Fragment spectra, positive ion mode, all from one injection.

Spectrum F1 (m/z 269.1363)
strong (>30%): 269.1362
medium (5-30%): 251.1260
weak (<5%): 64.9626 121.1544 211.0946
Ion formula C12H22NaO5+; adduct and structure open. RT 87 s.
Peak assignments: 269.1362 precursor; 251.1260 C12H20NaO4+ (loss of H2O); 211.0946 C9H16NaO4+ (loss of C3H6O)

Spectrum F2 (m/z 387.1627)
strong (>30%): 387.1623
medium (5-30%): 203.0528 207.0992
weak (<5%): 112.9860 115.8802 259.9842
Ion formula C16H28NaO9+; adduct and structure open. RT 91 s.
Peak assignments: 387.1623 precursor; 207.0992 C10H16NaO3+ (loss of C6H12O6); 203.0528 C6H12NaO6+ (loss of C10H16O3)

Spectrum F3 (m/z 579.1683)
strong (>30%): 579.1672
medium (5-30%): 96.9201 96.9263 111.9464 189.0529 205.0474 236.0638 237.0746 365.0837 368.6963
Ion C25H32NaO14+, likely [M+Na]+ of C25H32O14; structure open. Likely class: Tannins. RT 145 s.
Peak assignments: 579.1672 precursor; 365.0837 C15H18NaO9+; 237.0746 C10H14NaO5+; 205.0474 C9H10NaO4+; 189.0529 C9H10NaO3+
Possible structures for C25H32O14 [M+Na]+ (probability): COc1cc(C(O)C(O)CO)ccc1OC1OC(COC(=O)c2cc(OC)c(O)c(OC)c2)C(O)C(O)C1O (in silico) 0.15; COc1cc(C(=O)OCC2OC(Oc3c(OC)cc(C(O)CO)cc3OC)C(O)C(O)C2O)cc(OC)c1O (in silico) 0.03; none of these 0.82

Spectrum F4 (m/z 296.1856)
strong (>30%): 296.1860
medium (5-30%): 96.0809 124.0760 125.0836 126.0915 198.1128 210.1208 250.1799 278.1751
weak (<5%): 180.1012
Ion formula C16H26NO4+; adduct and structure open. RT 160 s.
Peak assignments: 296.1860 precursor; 278.1751 C16H24NO3+ (loss of H2O); 250.1799 C15H24NO2+ (loss of CH2O2); 198.1128 C10H16NO3+ (loss of C6H10O); 180.1012 C10H14NO2+ (loss of C6H12O2); 126.0915 C7H12NO+ (loss of C9H14O3); 124.0760 C7H10NO+ (loss of C9H16O3); 96.0809 C6H10N+

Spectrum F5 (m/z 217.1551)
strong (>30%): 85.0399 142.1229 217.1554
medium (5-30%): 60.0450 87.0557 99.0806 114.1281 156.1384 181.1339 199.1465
Ion C10H21N2O3+, likely [M+H]+ of C10H20N2O3; structure open. RT 167 s.
Peak assignments: 217.1554 precursor; 181.1339 C10H17N2O+ (loss of 2 H2O); 156.1384 C9H18NO+ (loss of CH3NO2); 142.1229 C8H16NO+ (loss of C2H5NO2); 114.1281 C7H16N+ (loss of C3H5NO3); 99.0806 C6H11O+ (loss of C4H10N2O2); 87.0557 C3H7N2O+ (loss of C7H14O2); 85.0399 C3H5N2O+ (loss of C7H16O2); 60.0450 C2H6NO+ (loss of C8H15NO2)

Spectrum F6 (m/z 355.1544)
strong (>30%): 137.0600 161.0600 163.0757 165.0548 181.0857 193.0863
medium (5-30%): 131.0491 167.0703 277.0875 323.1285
Ion formula C21H23O5+; adduct and structure open. RT 172 s.
Peak assignments: 323.1285 C20H19O4+ (loss of CH4O); 193.0863 C11H13O3+ (loss of C10H10O2); 181.0857 C10H13O3+ (loss of C11H10O2); 167.0703 C9H11O3+ (loss of C12H12O2); 165.0548 C9H9O3+ (loss of C12H14O2); 163.0757 C10H11O2+ (loss of C11H12O3); 161.0600 C10H9O2+ (loss of C11H14O3); 137.0600 C8H9O2+; 131.0491 C9H7O+

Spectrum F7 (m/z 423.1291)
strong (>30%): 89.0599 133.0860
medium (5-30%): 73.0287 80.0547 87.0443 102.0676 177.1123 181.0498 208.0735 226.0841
Ion C20H23O10+, likely [M+H]+ of C20H22O10; structure open. RT 181 s.
Peak assignments: 208.0735 C11H12O4+•; 181.0498 C9H9O4+; 177.1123 C8H17O4+; 133.0860 C6H13O3+; 89.0599 C4H9O2+; 87.0443 C4H7O2+; 73.0287 C3H5O2+
Possible structures for C20H22O10 [M+H]+ (probability): COc1cc(C(=O)C(CO)Oc2c(OC)cc(C(=O)O)cc2OC)cc(OC)c1O 0.44; none of these 0.56

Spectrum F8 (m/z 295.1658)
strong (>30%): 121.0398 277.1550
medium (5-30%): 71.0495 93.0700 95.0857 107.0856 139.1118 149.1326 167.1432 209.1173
Tentative composition C15H23N2O4+. RT 191 s.
Peak assignments: 277.1550 C15H21N2O3+ (loss of H2O); 209.1173 C12H17O3+ (loss of C3H6N2O); 167.1432 C11H19O+ (loss of C4H4N2O3); 149.1326 C11H17+ (loss of C4H6N2O4); 139.1118 C9H15O+ (loss of C6H8N2O3); 121.0398 C6H5N2O+ (loss of C9H18O3); 107.0856 C8H11+ (loss of C7H12N2O4); 95.0857 C7H11+; 93.0700 C7H9+; 71.0495 C4H7O+

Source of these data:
Species: Homo sapiens
Mass spectrometer: Q Exactive
Preparation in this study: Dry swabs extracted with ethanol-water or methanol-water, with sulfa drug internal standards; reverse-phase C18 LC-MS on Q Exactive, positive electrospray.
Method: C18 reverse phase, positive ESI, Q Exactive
Extract: ethanol-water (1:1)
Material: skin swab
Treatment: bacteriophage therapy with antibiotics
Time: day 24
Clinical group: Staphylococcus aureus device infection
Dataset: Bacteriophage
MassIVE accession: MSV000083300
